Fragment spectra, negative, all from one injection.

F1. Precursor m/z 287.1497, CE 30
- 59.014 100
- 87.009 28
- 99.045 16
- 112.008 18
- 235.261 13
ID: Composition C14H23O6-; not identified further. Observed at 28.7 min.
Annotated peaks: 99.045: C5H7O2-; 87.009: C3H3O3-; 59.014: C2H3O2-

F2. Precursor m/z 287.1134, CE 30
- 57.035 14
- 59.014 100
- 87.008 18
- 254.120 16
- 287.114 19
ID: Composition C13H19O7-; not identified further. Observed at 28.0 min.
Annotated peaks: 287.114: C13H19O7- (precursor); 87.008: C3H3O3-; 59.014: C2H3O2-; 57.035: C3H5O-

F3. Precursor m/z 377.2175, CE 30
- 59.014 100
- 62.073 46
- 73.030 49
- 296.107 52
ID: Composition C18H33O8-; not identified further. Observed at 28.9 min.
Annotated peaks: 73.030: C3H5O2-; 59.014: C2H3O2-

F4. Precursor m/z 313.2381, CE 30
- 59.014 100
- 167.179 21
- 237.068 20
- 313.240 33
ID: Composition C18H33O4-; not identified further. Observed at 28.6 min.
Annotated peaks: 313.240: C18H33O4- (precursor); 59.014: C2H3O2-

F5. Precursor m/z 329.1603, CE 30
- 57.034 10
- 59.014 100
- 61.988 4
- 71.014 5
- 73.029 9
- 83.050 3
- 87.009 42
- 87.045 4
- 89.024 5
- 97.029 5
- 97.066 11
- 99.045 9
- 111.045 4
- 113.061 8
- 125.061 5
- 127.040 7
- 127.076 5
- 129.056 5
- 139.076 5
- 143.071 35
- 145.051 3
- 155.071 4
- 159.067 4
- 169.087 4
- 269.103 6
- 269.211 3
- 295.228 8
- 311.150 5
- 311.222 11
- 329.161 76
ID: Composition C16H25O7-; not identified further. Observed at 27.3 min.
Annotated peaks: 329.161: C16H25O7- (precursor); 311.150: C16H23O6- (H2O lost); 269.103: C13H17O6- (C3H8O lost); 169.087: C9H13O3-; 155.071: C8H11O3-; 143.071: C7H11O3-; 139.076: C8H11O2-; 129.056: C6H9O3-; 127.076: C7H11O2-; 127.040: C6H7O3-; 125.061: C7H9O2-; 113.061: C6H9O2-; 99.045: C5H7O2-; 97.066: C6H9O-; 97.029: C5H5O2-; 89.024: C3H5O3-; 87.009: C3H3O3-; 73.029: C3H5O2-; 71.014: C3H3O2-; 59.014: C2H3O2-; 57.034: C3H5O-

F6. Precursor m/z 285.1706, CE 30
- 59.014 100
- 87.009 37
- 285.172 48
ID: Composition C15H25O5-; not identified further. Observed at 29.9 min.
Annotated peaks: 285.172: C15H25O5- (precursor); 87.009: C3H3O3-; 59.014: C2H3O2-

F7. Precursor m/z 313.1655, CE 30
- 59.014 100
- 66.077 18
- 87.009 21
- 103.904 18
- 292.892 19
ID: Composition C16H25O6-; not identified further. Observed at 28.3 min.
Annotated peaks: 87.009: C3H3O3-; 59.014: C2H3O2-

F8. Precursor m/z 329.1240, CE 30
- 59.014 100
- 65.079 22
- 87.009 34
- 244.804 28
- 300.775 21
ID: Composition C15H21O8-; not identified further. Observed at 28.6 min.
Annotated peaks: 87.009: C3H3O3-; 59.014: C2H3O2-

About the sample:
Sample origin: Caenorhabditis elegans
Acquired on: Thermo Orbitrap ID-X Tribrid
Preparation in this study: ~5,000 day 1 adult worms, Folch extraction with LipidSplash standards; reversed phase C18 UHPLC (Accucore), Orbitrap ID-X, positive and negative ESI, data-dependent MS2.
Genotype: osm-8(dr170) mutant
Material: whole worms (day 1 adults)
Medium: NGM plates with OP50, 51 mM NaCl
Time: day 1 adult
Method: negative mode lipidomics, C18
Study: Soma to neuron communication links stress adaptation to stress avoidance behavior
